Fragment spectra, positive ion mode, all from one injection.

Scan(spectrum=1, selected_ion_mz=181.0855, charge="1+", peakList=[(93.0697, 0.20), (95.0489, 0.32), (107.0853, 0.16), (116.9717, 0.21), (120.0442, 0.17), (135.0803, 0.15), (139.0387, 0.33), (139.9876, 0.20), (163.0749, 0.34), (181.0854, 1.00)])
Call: Ion formula C10H13O3+; adduct and structure open. Confidence 1.00. Retention 7.1 min.
Peaks: 181.0854 C10H13O3+ precursor | 163.0749 C10H11O2+ (H2O lost) | 139.0387 C7H7O3+ (C3H6 lost) | 135.0803 C9H11O+ (CH2O2 lost) | 107.0853 C8H11+ (C2H2O3 lost) | 95.0489 C6H7O+ (C4H6O2 lost) | 93.0697 C7H9+ (C3H4O3 lost)

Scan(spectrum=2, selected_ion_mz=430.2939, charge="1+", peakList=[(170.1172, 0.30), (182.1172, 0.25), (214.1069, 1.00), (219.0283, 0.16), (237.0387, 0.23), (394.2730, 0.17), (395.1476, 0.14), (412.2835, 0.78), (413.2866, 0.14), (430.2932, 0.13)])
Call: C26H39NO4, [M+H]+: CCC(C)c1c(O)c(C(=O)C2C3C(C)CC(C)CC3C=CC2C2(C)OC2C)c(O)n1C or an isomer (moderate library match). Retention 7.4 min.
Peaks: 430.2932 C26H40NO4+ precursor | 412.2835 C26H38NO3+ (H2O lost) | 394.2730 C26H36NO2+ (2 H2O lost) | 214.1069 C10H16NO4+ | 182.1172 C10H16NO2+ | 170.1172 C9H16NO2+

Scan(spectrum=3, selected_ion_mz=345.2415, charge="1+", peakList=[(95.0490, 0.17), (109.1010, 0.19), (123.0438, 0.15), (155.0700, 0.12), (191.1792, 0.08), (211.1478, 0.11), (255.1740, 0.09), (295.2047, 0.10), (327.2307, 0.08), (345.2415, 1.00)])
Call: Ion formula C22H33O3+; adduct and structure open. Confidence 1.00. Retention 7.2 min.
Peaks: 345.2415 C22H33O3+ precursor | 327.2307 C22H31O2+ (H2O lost) | 295.2047 C21H27O+ (CH6O2 lost) | 255.1740 C18H23O+ (C4H10O2 lost) | 211.1478 C16H19+ | 191.1792 C14H23+ | 155.0700 C8H11O3+ | 123.0438 C7H7O2+ | 109.1010 C8H13+ | 95.0490 C6H7O+

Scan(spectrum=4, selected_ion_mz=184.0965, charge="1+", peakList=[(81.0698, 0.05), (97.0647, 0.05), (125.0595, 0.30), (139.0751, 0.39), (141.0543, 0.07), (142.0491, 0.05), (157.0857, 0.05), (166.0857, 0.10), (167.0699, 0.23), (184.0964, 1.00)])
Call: C9H14NO3+; most likely C9H13NO3 as [M+H]+. No structure assigned. Confidence 0.91. Retention 7.3 min.
Possible structures for C9H13NO3 [M+H]+ (probability): 3-Aipta, CC(=O)C1=C(O)C(C(C)C)NC1=O: 15% | something else: 85%
Peaks: 184.0964 C9H14NO3+ precursor | 167.0699 C9H11O3+ (NH3 lost) | 166.0857 C9H12NO2+ (H2O lost) | 157.0857 C8H13O3+ (HCN lost) | 142.0491 C6H8NO3+ (C3H6 lost) | 141.0543 C7H9O3+ (C2H5N lost) | 139.0751 C8H11O2+ (CH3NO lost) | 125.0595 C7H9O2+ (C2H5NO lost) | 97.0647 C6H9O+ (C3H5NO2 lost) | 81.0698 C6H9+

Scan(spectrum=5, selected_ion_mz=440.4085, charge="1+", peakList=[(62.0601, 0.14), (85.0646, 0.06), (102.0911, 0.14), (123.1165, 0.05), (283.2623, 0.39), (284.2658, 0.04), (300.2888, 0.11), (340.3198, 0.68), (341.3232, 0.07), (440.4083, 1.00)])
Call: C27H54NO3+; most likely C27H53NO3 as [M+H]+. No structure assigned. Confidence 0.98. Retention 7.3 min.
Possible structures for C27H53NO3 [M+H]+ (probability): CCCCCCCCCCCCCCCC(=O)OCCN1C(C)(C)CC(O)CC1(C)C (in silico): 20% | something else: 80%
Peaks: 440.4083 C27H54NO3+ precursor | 340.3198 C21H42NO2+ | 300.2888 C18H38NO2+ | 283.2623 C18H35O2+ | 123.1165 C9H15+ | 102.0911 C5H12NO+ | 85.0646 C5H9O+ | 62.0601 C2H8NO+

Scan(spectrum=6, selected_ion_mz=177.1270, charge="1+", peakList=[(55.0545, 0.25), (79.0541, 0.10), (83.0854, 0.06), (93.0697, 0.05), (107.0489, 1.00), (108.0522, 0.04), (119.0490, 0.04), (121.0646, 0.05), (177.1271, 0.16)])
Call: Ion formula C12H17O+; adduct and structure open. Confidence 1.00. Retention 7.2 min.
Peaks: 177.1271 C12H17O+ precursor | 121.0646 C8H9O+ (C4H8 lost) | 119.0490 C8H7O+ (C4H10 lost) | 107.0489 C7H7O+ (C5H10 lost) | 93.0697 C7H9+ (C5H8O lost) | 83.0854 C6H11+ (C6H6O lost) | 79.0541 C6H7+ (C6H10O lost) | 55.0545 C4H7+

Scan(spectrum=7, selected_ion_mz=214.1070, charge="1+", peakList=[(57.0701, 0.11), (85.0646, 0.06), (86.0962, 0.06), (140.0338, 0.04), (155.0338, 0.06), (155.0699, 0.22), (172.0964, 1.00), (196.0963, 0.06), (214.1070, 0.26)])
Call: Ion formula C10H16NO4+; adduct and structure open. Confidence 1.00. Retention 7.3 min.
Peaks: 214.1070 C10H16NO4+ precursor | 196.0963 C10H14NO3+ (H2O lost) | 172.0964 C8H14NO3+ (C2H2O lost) | 155.0699 C8H11O3+ (C2H5NO lost) | 155.0338 C7H7O4+ (C3H9N lost) | 140.0338 C6H6NO3+ (C4H10O lost) | 86.0962 C5H12N+ | 85.0646 C5H9O+ | 57.0701 C4H9+

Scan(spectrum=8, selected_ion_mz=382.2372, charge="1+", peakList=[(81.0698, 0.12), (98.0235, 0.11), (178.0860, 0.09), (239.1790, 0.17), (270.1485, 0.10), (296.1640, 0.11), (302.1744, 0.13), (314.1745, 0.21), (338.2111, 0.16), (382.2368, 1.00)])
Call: Ion formula C24H32NO3+; adduct and structure open. Confidence 1.00. Retention 7.2 min.
Peaks: 382.2368 C24H32NO3+ precursor | 338.2111 C22H28NO2+ (C2H4O lost) | 314.1745 C19H24NO3+ (C5H8 lost) | 302.1744 C18H24NO3+ (C6H8 lost) | 296.1640 C19H22NO2+ (C5H10O lost) | 270.1485 C17H20NO2+ | 239.1790 C18H23+ | 178.0860 C10H12NO2+ | 98.0235 C4H4NO2+ | 81.0698 C6H9+

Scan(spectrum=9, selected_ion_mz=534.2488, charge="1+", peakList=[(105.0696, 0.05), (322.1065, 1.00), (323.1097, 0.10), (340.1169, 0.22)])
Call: Unassigned. Retention 7.3 min.

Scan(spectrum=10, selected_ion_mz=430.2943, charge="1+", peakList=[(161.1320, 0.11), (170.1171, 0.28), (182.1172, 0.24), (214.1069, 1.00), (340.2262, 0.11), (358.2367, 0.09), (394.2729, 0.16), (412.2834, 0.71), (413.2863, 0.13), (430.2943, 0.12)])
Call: [M+H]+ of C26H39NO4; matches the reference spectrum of CCC(C)c1c(O)c(C(=O)C2C3C(C)CC(C)CC3C=CC2C2(C)OC2C)c(O)n1C. Retention 7.0 min.
Peaks: 430.2943 C26H40NO4+ precursor | 412.2834 C26H38NO3+ (H2O lost) | 394.2729 C26H36NO2+ (2 H2O lost) | 358.2367 C22H32NO3+ from *C1C=CC2CC(C)CC(C)C2C1C(=O)c1c(O)c(C(C)CC)n(C)c1O | 340.2262 C22H30NO2+ (C4H10O2 lost) | 214.1069 C10H16NO4+ | 182.1172 C10H16NO2+ | 170.1171 C9H16NO2+ from *c1c(O)c(C(C)CC)n(C)c1O | 161.1320 C12H17+

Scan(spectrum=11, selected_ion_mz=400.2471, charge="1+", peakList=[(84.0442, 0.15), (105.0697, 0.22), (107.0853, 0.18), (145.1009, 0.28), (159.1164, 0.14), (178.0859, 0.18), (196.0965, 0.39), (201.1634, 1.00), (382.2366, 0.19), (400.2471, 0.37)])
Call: Level 3: C24H33NO4 | [M+H]+ | Altersetin or isomer | CC=CC=CC1C=CC2CC(C)CCC2C1(C)C(O)=C1C(=O)C(C(C)O)N=C1O Alternative with the same formula: CC=CC=CC1C=CC2CC(C)CCC2C1(C)C(=O)c1c(O)[nH]c(C(C)O)c1O. Retention 7.2 min.
Peaks: 400.2471 C24H34NO4+ precursor | 382.2366 C24H32NO3+ (H2O lost) | 201.1634 C15H21+ | 196.0965 C10H14NO3+ | 178.0859 C10H12NO2+ | 159.1164 C12H15+ | 145.1009 C11H13+ | 107.0853 C8H11+ | 105.0697 C8H9+ | 84.0442 C4H6NO+

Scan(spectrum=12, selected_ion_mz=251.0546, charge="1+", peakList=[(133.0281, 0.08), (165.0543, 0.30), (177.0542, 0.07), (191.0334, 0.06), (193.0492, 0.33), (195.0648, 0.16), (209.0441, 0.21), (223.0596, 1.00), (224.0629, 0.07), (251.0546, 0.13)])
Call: Ion formula C12H11O6+; adduct and structure open. Confidence 1.00. Retention 7.2 min.
Peaks: 251.0546 C12H11O6+ precursor | 223.0596 C11H11O5+ (CO lost) | 209.0441 C10H9O5+ (C2H2O lost) | 195.0648 C10H11O4+ (C2O2 lost) | 193.0492 C10H9O4+ (C2H2O2 lost) | 191.0334 C10H7O4+ (C2H4O2 lost) | 177.0542 C10H9O3+ (C2H2O3 lost) | 165.0543 C9H9O3+ (C3H2O3 lost) | 133.0281 C8H5O2+

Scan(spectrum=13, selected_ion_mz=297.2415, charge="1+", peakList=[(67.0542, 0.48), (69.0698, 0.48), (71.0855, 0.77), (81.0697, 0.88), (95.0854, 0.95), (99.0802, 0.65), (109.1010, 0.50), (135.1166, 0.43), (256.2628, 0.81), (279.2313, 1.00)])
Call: Ion formula C18H33O3+; adduct and structure open. Confidence 1.00. Retention 7.5 min.
Peaks: 279.2313 C18H31O2+ (H2O lost) | 135.1166 C10H15+ | 109.1010 C8H13+ | 99.0802 C6H11O+ | 95.0854 C7H11+ | 81.0697 C6H9+ | 71.0855 C5H11+ | 69.0698 C5H9+ | 67.0542 C5H7+

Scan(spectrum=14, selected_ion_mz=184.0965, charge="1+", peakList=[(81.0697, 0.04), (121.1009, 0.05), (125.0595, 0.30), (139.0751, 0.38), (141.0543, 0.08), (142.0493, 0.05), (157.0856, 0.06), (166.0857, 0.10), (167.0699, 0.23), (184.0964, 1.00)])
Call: C9H14NO3+; most likely C9H13NO3 as [M+H]+. No structure assigned. Confidence 0.91. Retention 7.1 min.
Possible structures for C9H13NO3 [M+H]+ (probability): 3-Aipta, CC(=O)C1=C(O)C(C(C)C)NC1=O: 15% | something else: 85%
Peaks: 184.0964 C9H14NO3+ precursor | 167.0699 C9H11O3+ (NH3 lost) | 166.0857 C9H12NO2+ (H2O lost) | 157.0856 C8H13O3+ (HCN lost) | 142.0493 C6H8NO3+ (C3H6 lost) | 141.0543 C7H9O3+ (C2H5N lost) | 139.0751 C8H11O2+ (CH3NO lost) | 125.0595 C7H9O2+ (C2H5NO lost) | 81.0697 C6H9+

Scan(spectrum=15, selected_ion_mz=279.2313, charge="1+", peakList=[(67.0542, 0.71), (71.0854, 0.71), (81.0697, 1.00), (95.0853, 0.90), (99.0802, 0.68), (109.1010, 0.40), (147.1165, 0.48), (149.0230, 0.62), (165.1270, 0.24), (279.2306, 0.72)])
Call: Ion formula C18H31O2+; adduct and structure open. Confidence 1.00. Retention 7.0 min.
Peaks: 279.2306 C18H31O2+ precursor | 165.1270 C11H17O+ | 147.1165 C11H15+ | 109.1010 C8H13+ | 99.0802 C6H11O+ | 95.0853 C7H11+ | 81.0697 C6H9+ | 71.0854 C5H11+ | 67.0542 C5H7+

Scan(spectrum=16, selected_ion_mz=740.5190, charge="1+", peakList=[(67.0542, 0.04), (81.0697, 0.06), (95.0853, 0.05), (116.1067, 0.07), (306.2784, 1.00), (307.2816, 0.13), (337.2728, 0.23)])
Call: [M+H]+ of C41H74NO8P: LNAPE 18:2/N-18:2, CCCCCC=CCC=CCCCCCCCC(=O)NCCOP(=O)(O)OCC(O)COC(=O)CCCCCCCC=CCC=CCCCCC, or an isomer much like it. Confidence 0.95. Retention 7.4 min.
Possible structures for C41H74NO8P [M+H]+ (probability): LNAPE 18:2/N-18:2, CCCCCC=CCC=CCCCCCCCC(=O)NCCOP(=O)(O)OCC(O)COC(=O)CCCCCCCC=CCC=CCCCCC: 36% | something else: 64%
Peaks: 337.2728 C21H37O3+ | 306.2784 C20H36NO+ | 116.1067 C6H14NO+ | 95.0853 C7H11+ | 81.0697 C6H9+ | 67.0542 C5H7+

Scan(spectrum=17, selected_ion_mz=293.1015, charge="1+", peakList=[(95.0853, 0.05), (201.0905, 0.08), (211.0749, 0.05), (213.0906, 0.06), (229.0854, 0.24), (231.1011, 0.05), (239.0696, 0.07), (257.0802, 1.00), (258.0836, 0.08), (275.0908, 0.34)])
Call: C15H16O6, [M+H]+: Altenuene or an isomer (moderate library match). COc1cc(O)c2c(c1)C1=CC(O)C(O)CC1(C)OC2=O. Class: Organoheterocyclic compounds > Benzopyrans. Retention 7.4 min.
Peaks: 275.0908 C15H15O5+ (H2O lost) | 257.0802 C15H13O4+ (2 H2O lost) | 239.0696 C15H11O3+ (3 H2O lost) | 231.1011 C14H15O3+ (CH2O3 lost) | 229.0854 C14H13O3+ (CH2O2 + H2O lost) | 213.0906 C14H13O2+ (CH4O4 lost) | 211.0749 C14H11O2+ (CH6O4 lost) | 201.0905 C13H13O2+ (C2H4O4 lost)

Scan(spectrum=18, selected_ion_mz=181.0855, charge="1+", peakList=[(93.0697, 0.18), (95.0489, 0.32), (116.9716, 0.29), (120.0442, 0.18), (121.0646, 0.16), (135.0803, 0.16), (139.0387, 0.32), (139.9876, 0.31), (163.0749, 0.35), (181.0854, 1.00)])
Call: Ion formula C10H13O3+; adduct and structure open. Confidence 1.00. Retention 7.3 min.
Peaks: 181.0854 C10H13O3+ precursor | 163.0749 C10H11O2+ (H2O lost) | 139.0387 C7H7O3+ (C3H6 lost) | 135.0803 C9H11O+ (CH2O2 lost) | 121.0646 C8H9O+ (C2H4O2 lost) | 95.0489 C6H7O+ (C4H6O2 lost) | 93.0697 C7H9+ (C3H4O3 lost)

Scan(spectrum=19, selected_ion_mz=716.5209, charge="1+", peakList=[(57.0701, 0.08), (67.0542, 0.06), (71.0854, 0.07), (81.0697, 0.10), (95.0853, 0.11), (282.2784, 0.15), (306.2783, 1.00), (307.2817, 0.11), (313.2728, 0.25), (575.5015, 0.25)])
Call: Lipid PE 34:2 (C39H74NO8P, [M+H]+); chains and positions are not fixed. Confidence 0.95. Retention 7.5 min.
Peaks: 575.5015 C37H67O4+ | 313.2728 C19H37O3+ | 306.2783 C20H36NO+ | 282.2784 C18H36NO+ | 95.0853 C7H11+ | 81.0697 C6H9+ | 71.0854 C5H11+ | 67.0542 C5H7+ | 57.0701 C4H9+

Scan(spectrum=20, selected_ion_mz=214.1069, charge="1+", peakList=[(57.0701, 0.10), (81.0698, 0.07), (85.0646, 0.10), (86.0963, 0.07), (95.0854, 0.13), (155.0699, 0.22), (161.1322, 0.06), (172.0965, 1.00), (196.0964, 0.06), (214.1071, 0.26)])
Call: Ion formula C10H16NO4+; adduct and structure open. Confidence 1.00. Retention 7.2 min.
Peaks: 214.1071 C10H16NO4+ precursor | 196.0964 C10H14NO3+ (H2O lost) | 172.0965 C8H14NO3+ (C2H2O lost) | 155.0699 C8H11O3+ (C2H5NO lost) | 95.0854 C7H11+ | 86.0963 C5H12N+ | 85.0646 C5H9O+ | 81.0698 C6H9+ | 57.0701 C4H9+

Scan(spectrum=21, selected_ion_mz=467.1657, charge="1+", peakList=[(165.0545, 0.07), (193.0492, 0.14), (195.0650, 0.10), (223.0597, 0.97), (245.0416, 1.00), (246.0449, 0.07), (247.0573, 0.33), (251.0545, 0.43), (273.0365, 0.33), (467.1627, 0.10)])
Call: No annotation. Retention 7.3 min.

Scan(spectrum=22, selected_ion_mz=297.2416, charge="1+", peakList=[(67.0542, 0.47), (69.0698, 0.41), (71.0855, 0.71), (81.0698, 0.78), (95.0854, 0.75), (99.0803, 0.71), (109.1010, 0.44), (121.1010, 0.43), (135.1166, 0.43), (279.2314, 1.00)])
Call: Ion formula C18H33O3+; adduct and structure open. Confidence 1.00. Retention 7.2 min.
Peaks: 279.2314 C18H31O2+ (H2O lost) | 135.1166 C10H15+ | 109.1010 C8H13+ | 99.0803 C6H11O+ | 95.0854 C7H11+ | 81.0698 C6H9+ | 71.0855 C5H11+ | 69.0698 C5H9+ | 67.0542 C5H7+

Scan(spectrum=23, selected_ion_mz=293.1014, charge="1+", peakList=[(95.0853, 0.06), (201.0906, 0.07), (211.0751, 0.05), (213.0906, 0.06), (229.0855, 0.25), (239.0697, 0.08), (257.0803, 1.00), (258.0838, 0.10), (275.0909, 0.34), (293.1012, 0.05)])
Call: Formula C15H16O6, ion [M+H]+. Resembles Altenuene (COc1cc(O)c2c(c1)C1=CC(O)C(O)CC1(C)OC2=O) but not peak for peak; possibly an isomer. Belongs to Organoheterocyclic compounds / Benzopyrans. Retention 7.1 min.
Peaks: 293.1012 C15H17O6+ precursor | 275.0909 C15H15O5+ (H2O lost) | 257.0803 C15H13O4+ (2 H2O lost) | 239.0697 C15H11O3+ (3 H2O lost) | 229.0855 C14H13O3+ (CH2O2 + H2O lost) | 213.0906 C14H13O2+ (CH4O4 lost) | 211.0751 C14H11O2+ (CH6O4 lost) | 201.0906 C13H13O2+ (C2H4O4 lost)

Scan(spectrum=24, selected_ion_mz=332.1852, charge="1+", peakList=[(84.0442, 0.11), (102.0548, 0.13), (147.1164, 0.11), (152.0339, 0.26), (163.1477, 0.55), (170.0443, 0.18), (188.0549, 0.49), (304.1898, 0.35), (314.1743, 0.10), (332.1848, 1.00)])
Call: Ion formula C19H26NO4+; adduct and structure open. Confidence 1.00. Retention 7.5 min.
Peaks: 332.1848 C19H26NO4+ precursor | 314.1743 C19H24NO3+ (H2O lost) | 304.1898 C18H26NO3+ (CO lost) | 170.0443 C7H8NO4+ | 163.1477 C12H19+ | 152.0339 C7H6NO3+ | 147.1164 C11H15+ | 102.0548 C4H8NO2+ | 84.0442 C4H6NO+

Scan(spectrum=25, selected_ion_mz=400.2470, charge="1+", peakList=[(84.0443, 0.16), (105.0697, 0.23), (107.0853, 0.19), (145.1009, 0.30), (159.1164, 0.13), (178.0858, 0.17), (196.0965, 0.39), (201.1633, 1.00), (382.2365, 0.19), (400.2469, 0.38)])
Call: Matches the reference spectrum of Altersetin. Formula C24H33NO4, ion [M+H]+, structure CC=CC=CC1C=CC2CC(C)CCC2C1(C)C(O)=C1C(=O)C(C(C)O)N=C1O. Could also be CC=CC=CC1C=CC2CC(C)CCC2C1(C)C(=O)c1c(O)[nH]c(C(C)O)c1O. Retention 7.3 min.
Peaks: 400.2469 C24H34NO4+ precursor | 382.2365 C24H32NO3+ (H2O lost) | 201.1633 C15H21+ | 196.0965 C10H14NO3+ | 178.0858 C10H12NO2+ | 159.1164 C12H15+ | 145.1009 C11H13+ | 107.0853 C8H11+ | 105.0697 C8H9+ | 84.0443 C4H6NO+

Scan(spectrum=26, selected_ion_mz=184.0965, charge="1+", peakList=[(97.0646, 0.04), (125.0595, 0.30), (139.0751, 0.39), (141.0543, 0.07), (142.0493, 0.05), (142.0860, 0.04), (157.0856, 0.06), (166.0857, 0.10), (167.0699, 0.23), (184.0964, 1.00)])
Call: C9H14NO3+; most likely C9H13NO3 as [M+H]+. No structure assigned. Confidence 0.91. Retention 7.5 min.
Possible structures for C9H13NO3 [M+H]+ (probability): 3-Aipta, CC(=O)C1=C(O)C(C(C)C)NC1=O: 15% | something else: 85%
Peaks: 184.0964 C9H14NO3+ precursor | 167.0699 C9H11O3+ (NH3 lost) | 166.0857 C9H12NO2+ (H2O lost) | 157.0856 C8H13O3+ (HCN lost) | 142.0860 C7H12NO2+ (C2H2O lost) | 142.0493 C6H8NO3+ (C3H6 lost) | 141.0543 C7H9O3+ (C2H5N lost) | 139.0751 C8H11O2+ (CH3NO lost) | 125.0595 C7H9O2+ (C2H5NO lost) | 97.0646 C6H9O+ (C3H5NO2 lost)

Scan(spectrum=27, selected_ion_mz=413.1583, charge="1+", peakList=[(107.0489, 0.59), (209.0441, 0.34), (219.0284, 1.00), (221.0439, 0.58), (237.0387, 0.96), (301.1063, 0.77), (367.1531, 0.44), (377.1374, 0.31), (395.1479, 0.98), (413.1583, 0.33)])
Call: Ion formula C23H25O7+; adduct and structure open. Confidence 0.99. Retention 7.3 min.
Peaks: 413.1583 C23H25O7+ precursor | 395.1479 C23H23O6+ (H2O lost) | 377.1374 C23H21O5+ (2 H2O lost) | 367.1531 C22H23O5+ (CH2O2 lost) | 301.1063 C17H17O5+ | 237.0387 C11H9O6+ | 221.0439 C11H9O5+ | 219.0284 C11H7O5+ | 209.0441 C10H9O5+ | 107.0489 C7H7O+

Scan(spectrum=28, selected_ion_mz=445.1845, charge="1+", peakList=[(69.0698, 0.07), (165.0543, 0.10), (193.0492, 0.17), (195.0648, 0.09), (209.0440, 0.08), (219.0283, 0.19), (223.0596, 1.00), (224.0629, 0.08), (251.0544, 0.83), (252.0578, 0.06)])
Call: Ion formula C24H29O8+; adduct and structure open. Confidence 0.96. Retention 7.2 min.
Peaks: 251.0544 C12H11O6+ | 223.0596 C11H11O5+ | 219.0283 C11H7O5+ | 209.0440 C10H9O5+ | 195.0648 C10H11O4+ | 193.0492 C10H9O4+ | 165.0543 C9H9O3+ | 69.0698 C5H9+

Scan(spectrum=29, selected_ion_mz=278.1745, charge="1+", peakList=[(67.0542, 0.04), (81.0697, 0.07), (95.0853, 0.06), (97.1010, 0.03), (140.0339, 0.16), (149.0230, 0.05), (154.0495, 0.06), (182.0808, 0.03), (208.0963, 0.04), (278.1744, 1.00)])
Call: C16H24NO3+; most likely C16H23NO3 as [M+H]+. No structure assigned. Confidence 0.98. Retention 7.1 min.
Possible structures for C16H23NO3 [M+H]+ (probability): Cordypyridone B, C=CC1(C)CC(C)CC(C)C1c1c(O)ccn(O)c1=O: 18% | CC1CC(C)C2c3c(ccn(O)c3=O)OC(C)C2(C)C1: 8% | Asperpyridone A, COn1ccc2c(c1=O)C1C(C)CC(C)CC1C(C)O2: 4% | Hypocrellutin A, CC1CC(C)C2c3c(ccn(O)c3=O)OC(C)(C1)C2C: 4% | Methyl pyridoxatin, C=CC1CC(C)CC(C)C1c1c(O)ccn(OC)c1=O: 3% | something else: 63%
Peaks: 278.1744 C16H24NO3+ precursor | 208.0963 C11H14NO3+ (C5H10 lost) | 182.0808 C9H12NO3+ (C7H12 lost) | 154.0495 C7H8NO3+ | 149.0230 C8H5O3+ | 140.0339 C6H6NO3+ | 97.1010 C7H13+ | 95.0853 C7H11+ | 81.0697 C6H9+ | 67.0542 C5H7+

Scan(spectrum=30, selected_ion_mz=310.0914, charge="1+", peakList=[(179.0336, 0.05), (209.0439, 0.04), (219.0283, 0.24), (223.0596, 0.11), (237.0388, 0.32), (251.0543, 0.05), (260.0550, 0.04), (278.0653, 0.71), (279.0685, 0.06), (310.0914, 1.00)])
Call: The ion is best explained as C14H16NO7+. Retention 7.2 min.
Peaks: 310.0914 C14H16NO7+ precursor | 278.0653 C13H12NO6+ (CH4O lost) | 260.0550 C13H10NO5+ (CH6O2 lost) | 251.0543 C12H11O6+ (C2H5NO lost) | 237.0388 C11H9O6+ (C3H7NO lost) | 223.0596 C11H11O5+ (C3H5NO2 lost) | 219.0283 C11H7O5+ (C3H9NO2 lost) | 209.0439 C10H9O5+ | 179.0336 C9H7O4+

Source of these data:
Sample origin: Alternaria
Instrument: Q Exactive
Study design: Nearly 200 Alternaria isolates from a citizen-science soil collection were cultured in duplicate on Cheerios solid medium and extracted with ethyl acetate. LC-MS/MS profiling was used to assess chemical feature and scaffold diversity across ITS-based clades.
Material: fungal culture extract
Extract: ethyl acetate
Method: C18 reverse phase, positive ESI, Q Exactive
Time: 3 weeks
Study: Chemical and Genetic Fungal Diversity
MassIVE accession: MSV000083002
